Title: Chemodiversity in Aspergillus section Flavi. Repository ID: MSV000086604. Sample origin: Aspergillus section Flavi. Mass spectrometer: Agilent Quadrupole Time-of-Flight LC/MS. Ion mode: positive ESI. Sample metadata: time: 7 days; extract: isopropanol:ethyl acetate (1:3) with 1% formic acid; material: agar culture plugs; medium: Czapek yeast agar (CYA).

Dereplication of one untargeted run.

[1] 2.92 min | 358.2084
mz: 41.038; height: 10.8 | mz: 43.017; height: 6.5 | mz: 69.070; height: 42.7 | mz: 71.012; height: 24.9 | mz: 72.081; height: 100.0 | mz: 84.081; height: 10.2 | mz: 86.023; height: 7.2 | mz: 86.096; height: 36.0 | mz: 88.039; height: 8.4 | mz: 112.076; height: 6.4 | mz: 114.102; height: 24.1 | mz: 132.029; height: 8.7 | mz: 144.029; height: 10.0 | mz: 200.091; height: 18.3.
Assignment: Level 2: 3-[[(2S)-1-(4-carbamimidamidobutylamino)-4-methyl-1-oxopentan-2-yl]carbamoyl]oxirane-2-carboxylic acid | C15H27N5O5 | [M+H]+ | CC(C)CC(NC(=O)C1OC1C(=O)O)C(=O)NCCCCN=C(N)N No standard was run, so an isomer is possible. Class: Organoheterocyclic compounds > Epoxides.
Peak formulas, by exact mass: m/z 200.091 C9H14NO4+ | m/z 132.029 C4H6NO4+ | m/z 114.102 C5H12N3+ | m/z 112.076 C6H10NO+ | m/z 88.039 C3H6NO2+ | m/z 86.096 C5H12N+ | m/z 86.023 C3H4NO2+ | m/z 84.081 C5H10N+ | m/z 72.081 C4H10N+ | m/z 71.012 C3H3O2+ | m/z 69.070 C5H9+ | m/z 43.017 C2H3O+ | m/z 41.038 C3H5+

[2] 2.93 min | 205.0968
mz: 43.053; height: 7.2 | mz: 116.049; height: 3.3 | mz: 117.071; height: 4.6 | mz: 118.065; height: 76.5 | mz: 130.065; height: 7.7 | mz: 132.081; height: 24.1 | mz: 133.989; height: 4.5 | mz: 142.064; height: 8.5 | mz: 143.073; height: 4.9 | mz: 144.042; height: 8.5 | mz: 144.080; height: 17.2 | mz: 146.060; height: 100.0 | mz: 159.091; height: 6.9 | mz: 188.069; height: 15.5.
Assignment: Tryptophan, C11H12N2O2, [M+H]+, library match (level 2). SMILES NC(Cc1c[nH]c2ccccc12)C(=O)O.
Peak formulas, by exact mass: m/z 188.069 C11H10NO2+ (NH3 lost) | m/z 159.091 C10H11N2+ tryptophan immonium | m/z 146.060 C9H8NO+ (C2H5NO lost) | m/z 144.080 C10H10N+ (CH3NO2 lost) | m/z 142.064 C10H8N+ (CH5NO2 lost) | m/z 132.081 C9H10N+ (C2H3NO2 lost) | m/z 130.065 C9H8N+ indolylmethyl (quinolinium) | m/z 118.065 C8H8N+ (C3H5NO2 lost) | m/z 117.071 C9H9+ (C2H4N2O2 lost)

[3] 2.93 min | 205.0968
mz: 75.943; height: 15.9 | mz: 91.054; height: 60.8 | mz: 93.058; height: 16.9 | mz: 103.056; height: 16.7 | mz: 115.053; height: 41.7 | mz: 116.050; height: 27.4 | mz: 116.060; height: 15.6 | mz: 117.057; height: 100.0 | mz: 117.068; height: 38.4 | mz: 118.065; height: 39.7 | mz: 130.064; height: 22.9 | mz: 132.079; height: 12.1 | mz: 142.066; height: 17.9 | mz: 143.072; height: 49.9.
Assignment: Ion C11H13N2O2+, likely [M+H]+ of C11H12N2O2; structure open.
Peak formulas, by exact mass: m/z 143.072 C10H9N+• | m/z 130.064 C9H8N+ (C2H5NO2 lost) | m/z 118.065 C8H8N+ (C3H5NO2 lost) | m/z 117.057 C8H7N+• | m/z 116.050 C8H6N+ (C3H7NO2 lost) | m/z 115.053 C9H7+ (C2H6N2O2 lost) | m/z 91.054 C7H7+
Chance of each structure for C11H12N2O2 [M+H]+: 0.30 Tryptophan, NC(Cc1c[nH]c2ccccc12)C(=O)O | 0.70 none of these

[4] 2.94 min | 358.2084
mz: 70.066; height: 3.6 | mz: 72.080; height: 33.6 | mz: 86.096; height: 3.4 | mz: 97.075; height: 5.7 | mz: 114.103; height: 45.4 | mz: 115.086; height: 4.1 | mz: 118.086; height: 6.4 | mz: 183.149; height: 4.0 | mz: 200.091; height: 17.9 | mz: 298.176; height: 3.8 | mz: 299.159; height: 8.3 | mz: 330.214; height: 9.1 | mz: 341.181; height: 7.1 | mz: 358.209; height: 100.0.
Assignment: Level 3: C15H27N5O5 | [M+H]+ | 3-[[(2S)-1-(4-carbamimidamidobutylamino)-4-methyl-1-oxopentan-2-yl]carbamoyl]oxirane-2-carboxylic acid or isomer | CC(C)CC(NC(=O)C1OC1C(=O)O)C(=O)NCCCCN=C(N)N.
Peak formulas, by exact mass: m/z 358.209 C15H28N5O5+ precursor | m/z 341.181 C15H25N4O5+ (NH3 lost) | m/z 330.214 C14H28N5O4+ (CO lost) | m/z 299.159 C14H23N2O5+ (CH5N3 lost) | m/z 200.091 C9H14NO4+ | m/z 115.086 C5H11N2O+ | m/z 114.103 C5H12N3+ | m/z 97.075 C5H9N2+ | m/z 86.096 C5H12N+ | m/z 72.080 C4H10N+

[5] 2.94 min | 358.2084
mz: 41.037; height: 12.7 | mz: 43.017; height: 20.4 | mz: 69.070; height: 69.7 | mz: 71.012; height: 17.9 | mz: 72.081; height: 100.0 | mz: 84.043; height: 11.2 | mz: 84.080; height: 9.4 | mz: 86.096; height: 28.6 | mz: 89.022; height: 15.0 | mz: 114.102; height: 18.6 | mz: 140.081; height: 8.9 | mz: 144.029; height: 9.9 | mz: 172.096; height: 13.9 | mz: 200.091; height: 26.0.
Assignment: Formula C15H27N5O5, ion [M+H]+. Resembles 3-[[(2S)-1-(4-carbamimidamidobutylamino)-4-methyl-1-oxopentan-2-yl]carbamoyl]oxirane-2-carboxylic acid (CC(C)CC(NC(=O)C1OC1C(=O)O)C(=O)NCCCCN=C(N)N) but not peak for peak; possibly an isomer.
Peak formulas, by exact mass: m/z 200.091 C9H14NO4+ | m/z 172.096 C8H14NO3+ | m/z 144.029 C5H6NO4+ | m/z 114.102 C5H12N3+ | m/z 89.022 C3H5O3+ | m/z 86.096 C5H12N+ | m/z 84.080 C5H10N+ | m/z 72.081 C4H10N+ | m/z 71.012 C3H3O2+ | m/z 69.070 C5H9+ | m/z 43.017 C2H3O+

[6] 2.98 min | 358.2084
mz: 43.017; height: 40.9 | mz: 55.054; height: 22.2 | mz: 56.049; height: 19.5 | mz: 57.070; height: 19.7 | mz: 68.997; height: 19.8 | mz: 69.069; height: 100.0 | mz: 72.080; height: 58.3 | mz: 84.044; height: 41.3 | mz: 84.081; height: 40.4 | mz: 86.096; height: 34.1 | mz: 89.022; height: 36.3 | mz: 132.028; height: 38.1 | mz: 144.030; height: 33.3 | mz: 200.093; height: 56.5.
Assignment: [M+H]+ of C15H27N5O5: CC(C)CC(NC(=O)C1OC1C(=O)O)C(=O)NCCCCNC(=N)N, or an isomer much like it.
Peak formulas, by exact mass: m/z 200.093 C12H12N2O+• | m/z 132.028 C4H6NO4+ | m/z 89.022 C3H5O3+ | m/z 86.096 C5H12N+ | m/z 84.081 C5H10N+ | m/z 84.044 C4H6NO+ | m/z 72.080 C4H10N+ | m/z 69.069 C5H9+ | m/z 68.997 C3HO2+ | m/z 57.070 C4H9+ | m/z 56.049 C3H6N+ | m/z 55.054 C4H7+ | m/z 43.017 C2H3O+
Chance of each structure for C15H27N5O5 [M+H]+: 0.46 CC(C)CC(NC(=O)C1OC1C(=O)O)C(=O)NCCCCNC(=N)N | 0.09 CC(C)CC(NC(=O)C1OC1C(=O)O)C(=O)NCCCCN=CNN | 0.07 CCC(C)C(NC(=O)C1OC1C(=O)O)C(=O)NCCCCNC(=N)N (in silico) | 0.07 CC(C)CC(NC(=O)C1OC1C(=O)O)C(=O)NC(N)=NCCCCN | 0.04 CC(C)CC(NC(=O)C1OC1C(=O)O)C(=O)N(CCCCN)C(=N)N | 0.27 none of these

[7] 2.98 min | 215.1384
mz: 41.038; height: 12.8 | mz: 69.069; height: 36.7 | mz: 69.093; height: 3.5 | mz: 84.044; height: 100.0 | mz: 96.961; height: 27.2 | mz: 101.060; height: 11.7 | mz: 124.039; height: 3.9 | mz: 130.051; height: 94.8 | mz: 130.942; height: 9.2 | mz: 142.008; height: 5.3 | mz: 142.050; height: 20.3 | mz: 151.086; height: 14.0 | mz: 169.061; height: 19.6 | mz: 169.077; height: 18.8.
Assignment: Ion C10H19N2O3+, likely [M+H]+ of C10H18N2O3; structure open. Class: Carboxylic acids and derivatives.
Peak formulas, by exact mass: m/z 151.086 C8H11N2O+ (C2H8O2 lost) | m/z 142.050 C6H8NO3+ (C4H11N lost) | m/z 101.060 C5H9O2+ | m/z 84.044 C4H6NO+ | m/z 69.069 C5H9+ | m/z 41.038 C3H5+

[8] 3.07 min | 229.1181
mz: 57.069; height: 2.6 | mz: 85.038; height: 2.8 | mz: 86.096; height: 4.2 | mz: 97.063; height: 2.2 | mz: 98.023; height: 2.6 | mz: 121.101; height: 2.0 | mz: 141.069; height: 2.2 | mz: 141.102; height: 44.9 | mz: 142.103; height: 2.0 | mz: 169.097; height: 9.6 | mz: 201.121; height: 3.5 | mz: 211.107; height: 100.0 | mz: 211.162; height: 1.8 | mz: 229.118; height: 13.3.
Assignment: Ion C10H17N2O4+, likely [M+H]+ of C10H16N2O4; structure open.
Peak formulas, by exact mass: m/z 229.118 C10H17N2O4+ precursor | m/z 211.107 C10H15N2O3+ (H2O lost) | m/z 169.097 C8H13N2O2+ (C2H4O2 lost) | m/z 141.102 C7H13N2O+ (C3H4O3 lost) | m/z 86.096 C5H12N+
Chance of each structure for C10H16N2O4 [M+H]+: 0.21 CC(C)CC1NC(=O)C(CC(=O)O)NC1=O | 0.04 2-(5-butan-2-yl-3,6-dioxopiperazin-2-yl)acetic acid, CCC(C)C1NC(=O)C(CC(=O)O)NC1=O (in silico) | 0.75 none of these

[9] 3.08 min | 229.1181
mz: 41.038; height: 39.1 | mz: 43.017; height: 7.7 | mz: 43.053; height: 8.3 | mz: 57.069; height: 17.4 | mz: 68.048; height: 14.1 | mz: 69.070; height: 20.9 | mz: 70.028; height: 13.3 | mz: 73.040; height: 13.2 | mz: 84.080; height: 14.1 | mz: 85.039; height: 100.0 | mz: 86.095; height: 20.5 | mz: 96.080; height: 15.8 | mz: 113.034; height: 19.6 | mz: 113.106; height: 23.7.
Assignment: Ion C10H17N2O4+, likely [M+H]+ of C10H16N2O4; structure open. Class: Carboxylic acids and derivatives.
Peak formulas, by exact mass: m/z 113.106 C6H13N2+ | m/z 113.034 C4H5N2O2+ | m/z 96.080 C6H10N+ | m/z 86.095 C5H12N+ | m/z 85.039 C3H5N2O+ | m/z 84.080 C5H10N+ | m/z 73.040 C2H5N2O+ | m/z 70.028 C3H4NO+ | m/z 69.070 C5H9+ | m/z 68.048 C4H6N+ | m/z 57.069 C4H9+ | m/z 43.017 C2H3O+ | m/z 41.038 C3H5+
Chance of each structure for C10H16N2O4 [M+H]+: 0.14 CC(C)CC1NC(=O)C(CC(=O)O)NC1=O | 0.86 none of these

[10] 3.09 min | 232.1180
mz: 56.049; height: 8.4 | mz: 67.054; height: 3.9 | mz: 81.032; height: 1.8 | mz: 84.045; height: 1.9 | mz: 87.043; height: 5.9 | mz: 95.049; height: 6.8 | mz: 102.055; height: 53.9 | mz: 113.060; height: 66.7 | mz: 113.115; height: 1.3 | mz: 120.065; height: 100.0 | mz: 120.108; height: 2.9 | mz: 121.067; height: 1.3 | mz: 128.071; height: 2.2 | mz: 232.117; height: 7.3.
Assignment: Ion C10H18NO5+, likely [M+H]+ of C10H17NO5; structure open.
Peak formulas, by exact mass: m/z 232.117 C10H18NO5+ precursor | m/z 120.065 C4H10NO3+ | m/z 113.060 C6H9O2+ | m/z 102.055 C4H8NO2+ | m/z 95.049 C6H7O+ | m/z 87.043 C4H7O2+ | m/z 56.049 C3H6N+
Chance of each structure for C10H17NO5 [M+H]+: 0.21 CC(=CC(=O)N(O)CCCC(=O)O)CCO (in silico) | 0.79 none of these

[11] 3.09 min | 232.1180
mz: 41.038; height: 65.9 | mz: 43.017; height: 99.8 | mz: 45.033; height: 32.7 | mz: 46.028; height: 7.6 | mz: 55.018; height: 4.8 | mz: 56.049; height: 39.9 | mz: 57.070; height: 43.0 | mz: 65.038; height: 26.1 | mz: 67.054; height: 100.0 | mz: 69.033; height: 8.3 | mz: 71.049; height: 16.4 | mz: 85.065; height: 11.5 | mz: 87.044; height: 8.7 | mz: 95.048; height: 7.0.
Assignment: Ion C10H18NO5+, likely [M+H]+ of C10H17NO5; structure open.
Peak formulas, by exact mass: m/z 87.044 C4H7O2+ | m/z 85.065 C5H9O+ | m/z 71.049 C4H7O+ | m/z 69.033 C4H5O+ | m/z 67.054 C5H7+ | m/z 65.038 C5H5+ | m/z 57.070 C4H9+ | m/z 56.049 C3H6N+ | m/z 55.018 C3H3O+ | m/z 46.028 CH4NO+ | m/z 45.033 C2H5O+ | m/z 43.017 C2H3O+ | m/z 41.038 C3H5+
Chance of each structure for C10H17NO5 [M+H]+: 0.15 CC(=CC(=O)N(O)CCCC(=O)O)CCO (in silico) | 0.85 none of these

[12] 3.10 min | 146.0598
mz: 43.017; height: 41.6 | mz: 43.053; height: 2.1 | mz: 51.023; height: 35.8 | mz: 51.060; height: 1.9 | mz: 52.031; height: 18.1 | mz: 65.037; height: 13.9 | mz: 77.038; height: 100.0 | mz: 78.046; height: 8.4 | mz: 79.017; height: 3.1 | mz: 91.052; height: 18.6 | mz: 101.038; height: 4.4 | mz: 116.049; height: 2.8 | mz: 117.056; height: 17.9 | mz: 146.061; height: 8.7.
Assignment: Composition C9H8NO+; not identified further.
Peak formulas, by exact mass: m/z 146.061 C9H8NO+ precursor | m/z 117.056 C8H7N+• | m/z 101.038 C8H5+ (CH3NO lost) | m/z 77.038 C6H5+ (C3H3NO lost) | m/z 65.037 C5H5+ (C4H3NO lost) | m/z 51.023 C4H3+ (C5H5NO lost) | m/z 43.017 C2H3O+

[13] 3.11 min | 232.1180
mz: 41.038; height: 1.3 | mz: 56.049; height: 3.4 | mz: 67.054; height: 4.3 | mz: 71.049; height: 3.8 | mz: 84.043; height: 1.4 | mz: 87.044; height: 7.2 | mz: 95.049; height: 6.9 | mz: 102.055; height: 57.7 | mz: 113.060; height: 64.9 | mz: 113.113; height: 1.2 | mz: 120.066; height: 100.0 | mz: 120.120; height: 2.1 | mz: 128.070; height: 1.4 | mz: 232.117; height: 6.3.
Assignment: Ion C10H18NO5+, likely [M+H]+ of C10H17NO5; structure open.
Peak formulas, by exact mass: m/z 232.117 C10H18NO5+ precursor | m/z 120.066 C4H10NO3+ | m/z 113.060 C6H9O2+ | m/z 102.055 C4H8NO2+ | m/z 95.049 C6H7O+ | m/z 87.044 C4H7O2+ | m/z 67.054 C5H7+
Chance of each structure for C10H17NO5 [M+H]+: 0.21 CC(=CC(=O)N(O)CCCC(=O)O)CCO (in silico) | 0.79 none of these

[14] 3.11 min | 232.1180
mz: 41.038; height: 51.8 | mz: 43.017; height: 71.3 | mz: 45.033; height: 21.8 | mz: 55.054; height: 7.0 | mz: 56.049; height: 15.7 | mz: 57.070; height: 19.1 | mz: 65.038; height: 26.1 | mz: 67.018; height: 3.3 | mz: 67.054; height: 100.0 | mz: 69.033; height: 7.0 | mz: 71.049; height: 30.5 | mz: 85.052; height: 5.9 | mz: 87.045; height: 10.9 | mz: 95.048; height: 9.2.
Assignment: Ion C10H18NO5+, likely [M+H]+ of C10H17NO5; structure open.
Peak formulas, by exact mass: m/z 95.048 C6H7O+ | m/z 87.045 C4H7O2+ | m/z 71.049 C4H7O+ | m/z 69.033 C4H5O+ | m/z 67.054 C5H7+ | m/z 65.038 C5H5+ | m/z 57.070 C4H9+ | m/z 56.049 C3H6N+ | m/z 55.054 C4H7+ | m/z 45.033 C2H5O+ | m/z 43.017 C2H3O+ | m/z 41.038 C3H5+
Chance of each structure for C10H17NO5 [M+H]+: 0.15 CC(=CC(=O)N(O)CCCC(=O)O)CCO (in silico) | 0.85 none of these

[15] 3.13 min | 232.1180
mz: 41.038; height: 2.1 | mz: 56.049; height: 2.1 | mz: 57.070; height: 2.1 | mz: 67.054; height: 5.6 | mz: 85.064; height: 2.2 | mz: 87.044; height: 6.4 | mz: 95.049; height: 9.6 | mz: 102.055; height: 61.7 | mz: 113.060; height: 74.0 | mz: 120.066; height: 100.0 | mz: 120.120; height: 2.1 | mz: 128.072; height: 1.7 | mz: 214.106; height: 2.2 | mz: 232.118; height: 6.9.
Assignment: Ion C10H18NO5+, likely [M+H]+ of C10H17NO5; structure open.
Peak formulas, by exact mass: m/z 232.118 C10H18NO5+ precursor | m/z 120.066 C4H10NO3+ | m/z 113.060 C6H9O2+ | m/z 102.055 C4H8NO2+ | m/z 95.049 C6H7O+ | m/z 87.044 C4H7O2+ | m/z 67.054 C5H7+
Chance of each structure for C10H17NO5 [M+H]+: 0.21 CC(=CC(=O)N(O)CCCC(=O)O)CCO (in silico) | 0.79 none of these

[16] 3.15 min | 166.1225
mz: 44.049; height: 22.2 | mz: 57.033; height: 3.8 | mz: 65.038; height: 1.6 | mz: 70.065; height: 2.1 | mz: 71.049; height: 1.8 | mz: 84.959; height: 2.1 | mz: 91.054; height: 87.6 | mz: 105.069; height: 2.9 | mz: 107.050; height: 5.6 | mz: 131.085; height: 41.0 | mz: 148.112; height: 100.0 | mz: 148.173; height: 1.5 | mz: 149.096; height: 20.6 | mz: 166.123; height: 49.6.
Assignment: Composition C10H16NO+; not identified further.
Peak formulas, by exact mass: m/z 166.123 C10H16NO+ precursor | m/z 149.096 C10H13O+ (NH3 lost) | m/z 148.112 C10H14N+ (H2O lost) | m/z 131.085 C10H11+ (H2O + NH3 lost) | m/z 107.050 C7H7O+ (C3H9N lost) | m/z 91.054 C7H7+ (C3H9NO lost) | m/z 44.049 C2H6N+

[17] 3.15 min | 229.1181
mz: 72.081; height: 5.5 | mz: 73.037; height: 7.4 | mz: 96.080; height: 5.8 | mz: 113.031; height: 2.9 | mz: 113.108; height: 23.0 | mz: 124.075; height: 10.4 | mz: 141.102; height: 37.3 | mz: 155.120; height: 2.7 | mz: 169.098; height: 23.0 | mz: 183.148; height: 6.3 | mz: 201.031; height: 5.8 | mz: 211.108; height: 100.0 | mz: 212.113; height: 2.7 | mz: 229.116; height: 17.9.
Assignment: Ion C10H17N2O4+, likely [M+H]+ of C10H16N2O4; structure open. Class: Carboxylic acids and derivatives.
Peak formulas, by exact mass: m/z 229.116 C10H17N2O4+ precursor | m/z 211.108 C10H15N2O3+ (H2O lost) | m/z 169.098 C8H13N2O2+ (C2H4O2 lost) | m/z 141.102 C7H13N2O+ (C3H4O3 lost) | m/z 124.075 C7H10NO+ | m/z 113.108 C6H13N2+ | m/z 96.080 C6H10N+ | m/z 72.081 C4H10N+
Chance of each structure for C10H16N2O4 [M+H]+: 0.17 CC(C)CC1NC(=O)C(CC(=O)O)NC1=O | 0.04 2-(5-butan-2-yl-3,6-dioxopiperazin-2-yl)acetic acid, CCC(C)C1NC(=O)C(CC(=O)O)NC1=O (in silico) | 0.79 none of these

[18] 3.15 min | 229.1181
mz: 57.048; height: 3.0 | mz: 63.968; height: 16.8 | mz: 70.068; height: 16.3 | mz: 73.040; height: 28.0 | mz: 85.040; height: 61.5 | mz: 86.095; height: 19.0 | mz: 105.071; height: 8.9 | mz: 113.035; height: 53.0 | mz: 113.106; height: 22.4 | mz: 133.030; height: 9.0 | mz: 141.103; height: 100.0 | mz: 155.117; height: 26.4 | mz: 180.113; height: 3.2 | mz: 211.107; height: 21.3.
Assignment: Ion C10H17N2O4+, likely [M+H]+ of C10H16N2O4; structure open. Class: Carboxylic acids and derivatives.
Peak formulas, by exact mass: m/z 211.107 C10H15N2O3+ (H2O lost) | m/z 155.117 C8H15N2O+ (C2H2O3 lost) | m/z 141.103 C7H13N2O+ (C3H4O3 lost) | m/z 113.035 C4H5N2O2+ | m/z 86.095 C5H12N+ | m/z 85.040 C3H5N2O+ | m/z 73.040 C2H5N2O+
Chance of each structure for C10H16N2O4 [M+H]+: 0.10 2-(5-butan-2-yl-3,6-dioxopiperazin-2-yl)acetic acid, CCC(C)C1NC(=O)C(CC(=O)O)NC1=O (in silico) | 0.09 CC(C)CC1NC(=O)C(CC(=O)O)NC1=O | 0.81 none of these

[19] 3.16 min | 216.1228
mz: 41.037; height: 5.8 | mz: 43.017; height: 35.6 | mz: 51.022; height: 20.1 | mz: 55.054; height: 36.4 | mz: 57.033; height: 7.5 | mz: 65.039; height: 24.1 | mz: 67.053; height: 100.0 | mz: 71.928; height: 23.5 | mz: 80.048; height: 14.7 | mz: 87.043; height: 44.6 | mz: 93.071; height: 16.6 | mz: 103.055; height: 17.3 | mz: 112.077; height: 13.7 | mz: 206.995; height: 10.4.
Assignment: Composition C10H18NO4+; not identified further.
Peak formulas, by exact mass: m/z 87.043 C4H7O2+ | m/z 67.053 C5H7+ | m/z 65.039 C5H5+ | m/z 57.033 C3H5O+ | m/z 55.054 C4H7+ | m/z 51.022 C4H3+ | m/z 43.017 C2H3O+

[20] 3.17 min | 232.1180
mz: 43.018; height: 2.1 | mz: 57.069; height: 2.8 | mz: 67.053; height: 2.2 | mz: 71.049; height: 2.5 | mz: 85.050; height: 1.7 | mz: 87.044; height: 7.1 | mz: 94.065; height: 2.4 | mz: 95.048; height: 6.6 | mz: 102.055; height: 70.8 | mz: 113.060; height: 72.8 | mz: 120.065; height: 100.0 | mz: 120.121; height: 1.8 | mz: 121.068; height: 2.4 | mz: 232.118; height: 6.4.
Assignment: Ion C10H18NO5+, likely [M+H]+ of C10H17NO5; structure open.
Peak formulas, by exact mass: m/z 232.118 C10H18NO5+ precursor | m/z 120.065 C4H10NO3+ | m/z 113.060 C6H9O2+ | m/z 102.055 C4H8NO2+ | m/z 95.048 C6H7O+ | m/z 87.044 C4H7O2+
Chance of each structure for C10H17NO5 [M+H]+: 0.21 CC(=CC(=O)N(O)CCCC(=O)O)CCO (in silico) | 0.79 none of these

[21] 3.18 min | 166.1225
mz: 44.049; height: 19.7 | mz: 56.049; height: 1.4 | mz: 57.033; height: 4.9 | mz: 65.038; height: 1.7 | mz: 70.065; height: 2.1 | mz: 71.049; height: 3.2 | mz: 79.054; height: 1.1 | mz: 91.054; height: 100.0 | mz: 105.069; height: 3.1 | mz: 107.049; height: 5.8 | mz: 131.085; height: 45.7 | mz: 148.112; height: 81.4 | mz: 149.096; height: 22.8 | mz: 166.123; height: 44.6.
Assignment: Composition C10H16NO+; not identified further. Class: Benzene and substituted derivatives.
Peak formulas, by exact mass: m/z 166.123 C10H16NO+ precursor | m/z 149.096 C10H13O+ (NH3 lost) | m/z 148.112 C10H14N+ (H2O lost) | m/z 131.085 C10H11+ (H2O + NH3 lost) | m/z 107.049 C7H7O+ (C3H9N lost) | m/z 91.054 C7H7+ (C3H9NO lost) | m/z 57.033 C3H5O+ | m/z 44.049 C2H6N+

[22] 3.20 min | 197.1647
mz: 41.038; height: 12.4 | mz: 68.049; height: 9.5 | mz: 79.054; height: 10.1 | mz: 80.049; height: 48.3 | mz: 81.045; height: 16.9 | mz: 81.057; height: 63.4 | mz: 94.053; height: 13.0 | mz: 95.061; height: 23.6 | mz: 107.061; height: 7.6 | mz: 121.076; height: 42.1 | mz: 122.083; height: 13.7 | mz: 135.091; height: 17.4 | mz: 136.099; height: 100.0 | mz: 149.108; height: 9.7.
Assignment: Ion C11H21N2O+, likely [M+H]+ of C11H20N2O; structure open. Class: Azoles.
Peak formulas, by exact mass: m/z 136.099 C8H12N2+• | m/z 135.091 C8H11N2+ (C3H10O lost) | m/z 107.061 C6H7N2+ (C5H14O lost) | m/z 95.061 C5H7N2+ | m/z 94.053 C5H6N2+• | m/z 81.045 C4H5N2+ | m/z 80.049 C5H6N+ | m/z 79.054 C6H7+ | m/z 68.049 C4H6N+ | m/z 41.038 C3H5+

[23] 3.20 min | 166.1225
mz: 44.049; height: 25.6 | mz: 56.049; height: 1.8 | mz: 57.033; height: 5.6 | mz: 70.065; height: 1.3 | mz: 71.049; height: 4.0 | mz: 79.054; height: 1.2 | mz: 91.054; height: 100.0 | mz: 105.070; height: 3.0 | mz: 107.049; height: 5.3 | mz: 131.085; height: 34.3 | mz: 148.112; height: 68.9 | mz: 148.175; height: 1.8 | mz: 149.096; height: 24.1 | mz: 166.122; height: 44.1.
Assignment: Composition C10H16NO+; not identified further. Class: Benzene and substituted derivatives.
Peak formulas, by exact mass: m/z 166.122 C10H16NO+ precursor | m/z 149.096 C10H13O+ (NH3 lost) | m/z 148.112 C10H14N+ (H2O lost) | m/z 131.085 C10H11+ (H2O + NH3 lost) | m/z 107.049 C7H7O+ (C3H9N lost) | m/z 91.054 C7H7+ (C3H9NO lost) | m/z 57.033 C3H5O+ | m/z 44.049 C2H6N+

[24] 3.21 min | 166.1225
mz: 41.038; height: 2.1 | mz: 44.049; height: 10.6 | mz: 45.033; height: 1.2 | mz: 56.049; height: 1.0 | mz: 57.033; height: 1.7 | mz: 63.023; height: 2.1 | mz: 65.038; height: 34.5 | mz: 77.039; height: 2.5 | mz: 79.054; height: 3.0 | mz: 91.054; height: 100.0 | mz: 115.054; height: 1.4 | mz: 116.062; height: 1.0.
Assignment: Composition C10H16NO+; not identified further.
Peak formulas, by exact mass: m/z 91.054 C7H7+ (C3H9NO lost) | m/z 65.038 C5H5+ | m/z 44.049 C2H6N+

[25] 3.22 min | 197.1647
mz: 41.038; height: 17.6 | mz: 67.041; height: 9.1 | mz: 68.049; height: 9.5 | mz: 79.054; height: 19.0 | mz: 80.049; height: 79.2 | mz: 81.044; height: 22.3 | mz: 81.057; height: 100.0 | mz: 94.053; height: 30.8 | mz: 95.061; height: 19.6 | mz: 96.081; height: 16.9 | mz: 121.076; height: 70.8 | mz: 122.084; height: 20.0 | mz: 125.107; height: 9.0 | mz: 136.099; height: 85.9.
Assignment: Ion C11H21N2O+, likely [M+H]+ of C11H20N2O; structure open. Class: Azoles.
Peak formulas, by exact mass: m/z 136.099 C8H12N2+• | m/z 125.107 C7H13N2+ (C4H8O lost) | m/z 122.084 C7H10N2+• | m/z 96.081 C6H10N+ | m/z 95.061 C5H7N2+ | m/z 94.053 C5H6N2+• | m/z 81.044 C4H5N2+ | m/z 80.049 C5H6N+ | m/z 79.054 C6H7+ | m/z 68.049 C4H6N+ | m/z 41.038 C3H5+

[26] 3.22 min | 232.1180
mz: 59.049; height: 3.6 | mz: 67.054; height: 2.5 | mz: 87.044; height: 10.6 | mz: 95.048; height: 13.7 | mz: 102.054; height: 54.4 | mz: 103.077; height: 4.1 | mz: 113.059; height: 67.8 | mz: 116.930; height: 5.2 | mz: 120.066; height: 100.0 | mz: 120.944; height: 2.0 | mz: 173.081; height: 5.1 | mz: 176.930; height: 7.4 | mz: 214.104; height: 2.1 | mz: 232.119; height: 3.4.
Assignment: Ion C10H18NO5+, likely [M+H]+ of C10H17NO5; structure open.
Peak formulas, by exact mass: m/z 232.119 C10H18NO5+ precursor | m/z 173.081 C8H13O4+ (C2H5NO lost) | m/z 120.066 C4H10NO3+ | m/z 113.059 C6H9O2+ | m/z 102.054 C4H8NO2+ | m/z 95.048 C6H7O+ | m/z 87.044 C4H7O2+
Chance of each structure for C10H17NO5 [M+H]+: 0.21 CC(=CC(=O)N(O)CCCC(=O)O)CCO (in silico) | 0.79 none of these

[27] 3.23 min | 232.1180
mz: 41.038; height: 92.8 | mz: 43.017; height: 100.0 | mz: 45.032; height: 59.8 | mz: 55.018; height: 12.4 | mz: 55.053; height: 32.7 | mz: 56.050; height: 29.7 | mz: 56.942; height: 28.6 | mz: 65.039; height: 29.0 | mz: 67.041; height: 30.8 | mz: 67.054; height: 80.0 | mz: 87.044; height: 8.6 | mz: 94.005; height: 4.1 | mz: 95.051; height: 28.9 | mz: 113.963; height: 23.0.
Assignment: Ion C10H18NO5+, likely [M+H]+ of C10H17NO5; structure open.
Peak formulas, by exact mass: m/z 87.044 C4H7O2+ | m/z 67.054 C5H7+ | m/z 65.039 C5H5+ | m/z 56.050 C3H6N+ | m/z 55.018 C3H3O+ | m/z 45.032 C2H5O+ | m/z 43.017 C2H3O+ | m/z 41.038 C3H5+
Chance of each structure for C10H17NO5 [M+H]+: 0.15 CC(=CC(=O)N(O)CCCC(=O)O)CCO (in silico) | 0.85 none of these

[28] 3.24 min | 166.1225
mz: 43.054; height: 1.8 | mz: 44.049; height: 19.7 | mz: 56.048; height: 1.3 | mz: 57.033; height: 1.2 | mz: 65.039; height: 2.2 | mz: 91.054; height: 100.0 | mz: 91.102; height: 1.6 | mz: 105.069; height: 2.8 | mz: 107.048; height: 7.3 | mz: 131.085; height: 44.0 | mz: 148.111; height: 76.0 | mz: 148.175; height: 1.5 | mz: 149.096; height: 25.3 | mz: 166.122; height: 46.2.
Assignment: Composition C10H16NO+; not identified further. Class: Benzene and substituted derivatives.
Peak formulas, by exact mass: m/z 166.122 C10H16NO+ precursor | m/z 149.096 C10H13O+ (NH3 lost) | m/z 148.111 C10H14N+ (H2O lost) | m/z 131.085 C10H11+ (H2O + NH3 lost) | m/z 91.054 C7H7+ (C3H9NO lost) | m/z 44.049 C2H6N+

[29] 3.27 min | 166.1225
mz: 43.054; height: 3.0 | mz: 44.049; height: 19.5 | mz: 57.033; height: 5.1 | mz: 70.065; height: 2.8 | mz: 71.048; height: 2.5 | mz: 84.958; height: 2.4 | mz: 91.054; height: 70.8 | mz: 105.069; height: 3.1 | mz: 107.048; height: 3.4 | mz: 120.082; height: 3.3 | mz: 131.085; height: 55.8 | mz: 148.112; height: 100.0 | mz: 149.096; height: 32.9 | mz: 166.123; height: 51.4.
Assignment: Composition C10H16NO+; not identified further. Class: Benzene and substituted derivatives.
Peak formulas, by exact mass: m/z 166.123 C10H16NO+ precursor | m/z 149.096 C10H13O+ (NH3 lost) | m/z 148.112 C10H14N+ (H2O lost) | m/z 131.085 C10H11+ (H2O + NH3 lost) | m/z 91.054 C7H7+ (C3H9NO lost) | m/z 57.033 C3H5O+ | m/z 44.049 C2H6N+

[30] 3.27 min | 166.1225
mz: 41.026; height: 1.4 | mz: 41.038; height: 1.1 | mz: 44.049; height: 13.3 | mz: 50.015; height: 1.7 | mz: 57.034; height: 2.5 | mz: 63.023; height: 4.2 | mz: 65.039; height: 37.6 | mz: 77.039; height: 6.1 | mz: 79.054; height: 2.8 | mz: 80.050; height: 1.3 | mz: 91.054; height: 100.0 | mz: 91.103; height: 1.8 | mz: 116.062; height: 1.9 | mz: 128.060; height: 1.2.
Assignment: Composition C10H16NO+; not identified further. Class: Benzene and substituted derivatives.
Peak formulas, by exact mass: m/z 91.054 C7H7+ (C3H9NO lost) | m/z 77.039 C6H5+ (C4H11NO lost) | m/z 65.039 C5H5+ | m/z 63.023 C5H3+ | m/z 44.049 C2H6N+

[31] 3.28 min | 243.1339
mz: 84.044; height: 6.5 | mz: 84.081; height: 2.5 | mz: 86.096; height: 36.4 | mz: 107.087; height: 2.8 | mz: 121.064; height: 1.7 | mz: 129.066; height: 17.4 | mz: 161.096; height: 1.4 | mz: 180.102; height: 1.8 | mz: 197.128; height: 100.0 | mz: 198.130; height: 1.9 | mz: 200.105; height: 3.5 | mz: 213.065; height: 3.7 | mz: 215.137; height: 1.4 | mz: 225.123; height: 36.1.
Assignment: Ion C11H19N2O4+, likely [M+H]+ of C11H18N2O4; structure open. Class: Carboxylic acids and derivatives.
Peak formulas, by exact mass: m/z 225.123 C11H17N2O3+ (H2O lost) | m/z 197.128 C10H17N2O2+ (CH2O2 lost) | m/z 129.066 C5H9N2O2+ | m/z 86.096 C5H12N+ | m/z 84.044 C4H6NO+
Chance of each structure for C11H18N2O4 [M+H]+: 0.07 3-(5-butan-2-yl-3,6-dioxopiperazin-2-yl)propanoic acid, CCC(C)C1NC(=O)C(CCC(=O)O)NC1=O | 0.06 PyroglutamylIsoleucine, CCC(C)C(NC(=O)C1CCC(=O)N1)C(=O)O | 0.05 Pyroglutamylleucine, CC(C)CC(NC(=O)C1CCC(=O)N1)C(=O)O | 0.82 none of these

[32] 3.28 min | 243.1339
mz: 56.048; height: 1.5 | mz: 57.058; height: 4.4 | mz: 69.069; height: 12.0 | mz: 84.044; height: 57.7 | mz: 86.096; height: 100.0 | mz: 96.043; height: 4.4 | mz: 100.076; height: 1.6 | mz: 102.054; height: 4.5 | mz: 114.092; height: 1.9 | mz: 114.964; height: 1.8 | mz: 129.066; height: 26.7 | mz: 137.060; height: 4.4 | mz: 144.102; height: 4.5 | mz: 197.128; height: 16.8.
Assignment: Ion C11H19N2O4+, likely [M+H]+ of C11H18N2O4; structure open. Class: Carboxylic acids and derivatives.
Peak formulas, by exact mass: m/z 197.128 C10H17N2O2+ (CH2O2 lost) | m/z 144.102 C7H14NO2+ (C4H5NO2 lost) | m/z 137.060 C8H9O2+ | m/z 129.066 C5H9N2O2+ | m/z 102.054 C4H8NO2+ | m/z 96.043 C5H6NO+ | m/z 86.096 C5H12N+ | m/z 84.044 C4H6NO+ | m/z 69.069 C5H9+
Chance of each structure for C11H18N2O4 [M+H]+: 0.07 3-(5-butan-2-yl-3,6-dioxopiperazin-2-yl)propanoic acid, CCC(C)C1NC(=O)C(CCC(=O)O)NC1=O | 0.06 PyroglutamylIsoleucine, CCC(C)C(NC(=O)C1CCC(=O)N1)C(=O)O | 0.05 Pyroglutamylleucine, CC(C)CC(NC(=O)C1CCC(=O)N1)C(=O)O | 0.82 none of these

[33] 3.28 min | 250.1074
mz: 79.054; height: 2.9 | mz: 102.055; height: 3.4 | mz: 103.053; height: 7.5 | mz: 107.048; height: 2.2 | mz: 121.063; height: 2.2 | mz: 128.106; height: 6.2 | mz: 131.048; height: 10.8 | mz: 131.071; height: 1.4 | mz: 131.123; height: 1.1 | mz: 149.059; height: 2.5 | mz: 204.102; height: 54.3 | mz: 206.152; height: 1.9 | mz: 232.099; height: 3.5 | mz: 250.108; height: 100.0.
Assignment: Composition C13H16NO4+; not identified further. Class: Carboxylic acids and derivatives. Possibly formed in the source.
Peak formulas, by exact mass: m/z 250.108 C13H16NO4+ precursor | m/z 204.102 C12H14NO2+ (CH2O2 lost) | m/z 149.059 C9H9O2+ | m/z 131.048 C9H7O+ | m/z 121.063 C8H9O+ | m/z 102.055 C4H8NO2+ | m/z 79.054 C6H7+
